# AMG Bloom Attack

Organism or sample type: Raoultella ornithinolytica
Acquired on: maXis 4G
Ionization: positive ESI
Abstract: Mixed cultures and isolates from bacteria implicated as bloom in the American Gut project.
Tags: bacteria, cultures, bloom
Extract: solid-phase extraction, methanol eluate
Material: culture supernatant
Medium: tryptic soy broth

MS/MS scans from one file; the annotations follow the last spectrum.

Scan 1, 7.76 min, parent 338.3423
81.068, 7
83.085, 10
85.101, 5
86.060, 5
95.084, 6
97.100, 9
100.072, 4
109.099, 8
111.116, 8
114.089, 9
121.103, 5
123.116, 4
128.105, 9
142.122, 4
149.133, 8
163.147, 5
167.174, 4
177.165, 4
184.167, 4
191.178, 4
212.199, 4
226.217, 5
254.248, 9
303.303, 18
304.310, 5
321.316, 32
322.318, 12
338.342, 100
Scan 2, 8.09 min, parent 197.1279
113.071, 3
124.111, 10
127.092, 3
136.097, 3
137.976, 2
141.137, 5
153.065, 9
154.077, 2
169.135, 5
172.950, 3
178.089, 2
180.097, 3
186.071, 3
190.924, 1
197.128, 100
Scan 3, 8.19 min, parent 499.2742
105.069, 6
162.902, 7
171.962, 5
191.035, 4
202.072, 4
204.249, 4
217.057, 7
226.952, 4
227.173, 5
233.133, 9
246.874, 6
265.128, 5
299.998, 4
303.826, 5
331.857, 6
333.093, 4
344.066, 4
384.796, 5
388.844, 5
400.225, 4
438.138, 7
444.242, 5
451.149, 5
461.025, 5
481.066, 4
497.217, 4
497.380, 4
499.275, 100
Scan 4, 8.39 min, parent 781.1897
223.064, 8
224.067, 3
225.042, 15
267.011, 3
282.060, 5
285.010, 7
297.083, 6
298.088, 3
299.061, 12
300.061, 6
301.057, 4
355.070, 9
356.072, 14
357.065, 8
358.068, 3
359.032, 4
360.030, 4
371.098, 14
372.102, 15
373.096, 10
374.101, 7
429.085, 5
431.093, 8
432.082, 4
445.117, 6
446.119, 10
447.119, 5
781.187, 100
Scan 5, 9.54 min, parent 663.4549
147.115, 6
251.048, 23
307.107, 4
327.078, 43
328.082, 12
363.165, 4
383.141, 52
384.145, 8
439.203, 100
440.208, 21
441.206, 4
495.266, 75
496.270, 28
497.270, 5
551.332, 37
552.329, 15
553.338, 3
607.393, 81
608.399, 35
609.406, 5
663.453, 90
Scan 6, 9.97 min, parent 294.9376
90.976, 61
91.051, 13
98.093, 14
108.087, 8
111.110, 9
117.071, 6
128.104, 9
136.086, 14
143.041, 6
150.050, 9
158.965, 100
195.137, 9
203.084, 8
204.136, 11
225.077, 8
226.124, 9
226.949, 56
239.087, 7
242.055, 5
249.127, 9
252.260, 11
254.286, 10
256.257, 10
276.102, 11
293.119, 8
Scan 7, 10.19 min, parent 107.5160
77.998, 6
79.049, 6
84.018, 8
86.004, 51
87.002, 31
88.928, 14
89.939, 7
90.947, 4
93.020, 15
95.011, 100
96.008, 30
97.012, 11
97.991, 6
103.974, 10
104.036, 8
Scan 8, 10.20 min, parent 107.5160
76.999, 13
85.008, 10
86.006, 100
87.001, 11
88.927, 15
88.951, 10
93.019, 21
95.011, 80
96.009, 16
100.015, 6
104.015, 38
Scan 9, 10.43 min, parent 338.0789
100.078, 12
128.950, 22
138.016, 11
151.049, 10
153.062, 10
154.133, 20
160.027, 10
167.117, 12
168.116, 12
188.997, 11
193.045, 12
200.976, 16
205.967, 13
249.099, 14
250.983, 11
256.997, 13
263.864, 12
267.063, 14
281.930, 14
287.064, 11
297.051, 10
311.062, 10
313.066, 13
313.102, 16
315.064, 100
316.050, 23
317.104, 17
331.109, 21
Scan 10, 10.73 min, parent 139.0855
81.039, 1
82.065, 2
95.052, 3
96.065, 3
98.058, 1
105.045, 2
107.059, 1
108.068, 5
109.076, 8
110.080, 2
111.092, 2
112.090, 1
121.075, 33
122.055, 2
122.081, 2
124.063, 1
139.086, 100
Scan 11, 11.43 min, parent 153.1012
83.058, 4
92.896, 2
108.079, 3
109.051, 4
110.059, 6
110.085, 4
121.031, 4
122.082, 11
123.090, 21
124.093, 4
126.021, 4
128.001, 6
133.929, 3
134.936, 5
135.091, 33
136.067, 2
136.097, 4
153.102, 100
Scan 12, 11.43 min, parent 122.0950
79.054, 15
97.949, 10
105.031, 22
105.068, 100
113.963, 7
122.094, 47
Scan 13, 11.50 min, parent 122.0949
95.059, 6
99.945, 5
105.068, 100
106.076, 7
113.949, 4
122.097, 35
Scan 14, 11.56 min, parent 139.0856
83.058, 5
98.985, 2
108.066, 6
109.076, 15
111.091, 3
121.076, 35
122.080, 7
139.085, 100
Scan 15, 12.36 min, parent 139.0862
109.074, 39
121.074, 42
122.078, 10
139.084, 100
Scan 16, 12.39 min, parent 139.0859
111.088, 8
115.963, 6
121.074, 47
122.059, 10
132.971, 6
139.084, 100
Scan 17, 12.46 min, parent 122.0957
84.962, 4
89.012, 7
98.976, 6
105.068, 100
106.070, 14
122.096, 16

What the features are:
1 (338.3423): Likely formula C22H43NO ([M+H]+, ion C22H44NO+). Likely class: Fatty Acyls.
Peak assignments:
- 81.068 = C6H9+
- 83.085 = C6H11+
- 85.101 = C6H13+
- 86.060 = C4H8NO+
- 95.084 = C7H11+
- 97.100 = C7H13+
- 109.099 = C8H13+
- 111.116 = C8H15+
- 114.089 = C6H12NO+
- 123.116 = C9H15+
- 128.105 = C7H14NO+
- 142.122 = C8H16NO+
- 149.133 = C11H17+
- 163.147 = C12H19+
- 184.167 = C11H22NO+
- 212.199 = C13H26NO+
- 226.217 = C14H28NO+
- 254.248 = C16H32NO+ (loss of C6H12)
- 303.303 = C22H39+ (loss of H2O + NH3)
- 321.316 = C22H41O+ (loss of NH3)
- 338.342 = precursor
2 (197.1279): The ion is C10H17N2O2+.
Peak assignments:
- 113.071 = C5H9N2O+ (loss of C5H8O)
- 124.111 = C8H14N+ (loss of C2H3NO2)
- 141.137 = C8H17N2+ (loss of C2O2)
- 153.065 = C7H9N2O2+ (loss of C3H8)
- 197.128 = precursor
Structure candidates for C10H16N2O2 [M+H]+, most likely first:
- CCCC1NC(=O)C2CCCN2C1=O (7%)
- 11-methyl-1,4-diazaspiro[5.5]undecane-2,5-dione, CC1CCCCC12NC(=O)CNC2=O (3%)
- something else (90%)
3 (499.2742): Unassigned.
4 (781.1897): Unassigned.
5 (663.4549): C42H63O4P, seen as [M+H]+. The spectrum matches Tris(2,4-di-tert-butylphenyl)phosphate, CC(C)(C)c1ccc(OP(=O)(Oc2ccc(C(C)(C)C)cc2C(C)(C)C)Oc2ccc(C(C)(C)C)cc2C(C)(C)C)c(C(C)(C)C)c1 (MSI level 2). Compound class: Organic phosphoric acids and derivatives.
Peak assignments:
- 383.141 = C22H24O4P+
- 439.203 = C26H32O4P+
- 495.266 = C30H40O4P+
- 607.393 = C38H56O4P+ (loss of C4H8)
- 663.453 = precursor
6 (294.9376): No confident match or formula.
7 (107.5160): Unassigned.
8 (107.5160): No annotation.
9 (338.0789): Not annotated.
10 (139.0855): Likely formula C7H10N2O ([M+H]+, ion C7H11N2O+).
Peak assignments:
- 82.065 = C5H8N+ (loss of C2H3NO)
- 98.058 = C5H8NO+ (loss of C2H3N)
- 105.045 = C6H5N2+ (loss of CH6O)
- 107.059 = C6H7N2+ (loss of CH4O)
- 109.076 = C6H9N2+ (loss of CH2O)
- 111.092 = C6H11N2+ (loss of CO)
- 121.075 = C7H9N2+ (loss of H2O)
- 139.086 = precursor
Structure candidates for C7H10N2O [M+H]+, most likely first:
- 2-(3-methylpyrazin-2-yl)ethanol, Cc1nccnc1CCO (15%)
- 2-(6-methylpyrazin-2-yl)ethanol, Cc1cncc(CCO)n1 (15%)
- 2-(5-methylpyrazin-2-yl)ethanol, Cc1cnc(CCO)cn1 (5%)
- 3-(2-methyl-1H-imidazol-5-yl)prop-2-en-1-ol, Cc1ncc(C=CCO)[nH]1 (3%)
- something else (62%)
11 (153.1012): Likely formula C8H12N2O ([M+H]+, ion C8H13N2O+).
Peak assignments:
- 108.079 = C7H10N+ (loss of CH3NO)
- 110.059 = C6H8NO+ (loss of C2H5N)
- 123.090 = C7H11N2+ (loss of CH2O)
- 135.091 = C8H11N2+ (loss of H2O)
- 153.102 = precursor
Structure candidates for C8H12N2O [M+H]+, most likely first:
- 2-(3,6-dimethylpyrazin-2-yl)ethanol, Cc1cnc(C)c(CCO)n1 (30%)
- 2-(5,6-dimethylpyrazin-2-yl)ethanol, Cc1ncc(CCO)nc1C (7%)
- Cc1cnc(CCO)c(C)n1 (in silico) (6%)
- something else (57%)
12 (122.0950): The ion is C8H12N+. Likely class: Benzene and substituted derivatives.
Peak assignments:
- 79.054 = C6H7+ (loss of C2H5N)
- 105.068 = C8H9+ (loss of NH3)
13 (122.0949): The ion is C8H12N+. Likely class: Benzene and substituted derivatives.
Peak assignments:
- 105.068 = C8H9+ (loss of NH3)
- 122.097 = precursor
14 (139.0856): Likely formula C7H10N2O ([M+H]+, ion C7H11N2O+).
Peak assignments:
- 109.076 = C6H9N2+ (loss of CH2O)
- 111.091 = C6H11N2+ (loss of CO)
- 121.076 = C7H9N2+ (loss of H2O)
- 139.085 = precursor
Structure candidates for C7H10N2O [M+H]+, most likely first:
- 2-(3-methylpyrazin-2-yl)ethanol, Cc1nccnc1CCO (15%)
- 2-(6-methylpyrazin-2-yl)ethanol, Cc1cncc(CCO)n1 (15%)
- 2-(5-methylpyrazin-2-yl)ethanol, Cc1cnc(CCO)cn1 (5%)
- 3-(2-methyl-1H-imidazol-5-yl)prop-2-en-1-ol, Cc1ncc(C=CCO)[nH]1 (3%)
- something else (62%)
15 (139.0862): Likely formula C7H10N2O ([M+H]+, ion C7H11N2O+).
Peak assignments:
- 109.074 = C6H9N2+ (loss of CH2O)
- 121.074 = C7H9N2+ (loss of H2O)
- 139.084 = precursor
Structure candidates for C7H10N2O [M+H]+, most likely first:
- 2-(3-methylpyrazin-2-yl)ethanol, Cc1nccnc1CCO (16%)
- 2-(6-methylpyrazin-2-yl)ethanol, Cc1cncc(CCO)n1 (16%)
- 2-(5-methylpyrazin-2-yl)ethanol, Cc1cnc(CCO)cn1 (5%)
- 3-(2-methyl-1H-imidazol-5-yl)prop-2-en-1-ol, Cc1ncc(C=CCO)[nH]1 (3%)
- something else (60%)
16 (139.0859): Likely formula C7H10N2O ([M+H]+, ion C7H11N2O+).
Peak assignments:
- 121.074 = C7H9N2+ (loss of H2O)
- 122.059 = C7H8NO+ (loss of NH3)
- 139.084 = precursor
Structure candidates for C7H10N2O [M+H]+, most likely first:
- 3,4,5,6-tetrahydro-2H-cyclopenta[c]pyrazole-3a-carbaldehyde, O=CC12CCCC1=NNC2 (7%)
- 2,4-diamino-6-methylphenol, Cc1cc(N)cc(N)c1O (4%)
- something else (89%)
17 (122.0957): The ion is C8H12N+. Likely class: Benzene and substituted derivatives.
Peak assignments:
- 105.068 = C8H9+ (loss of NH3)
- 122.096 = precursor
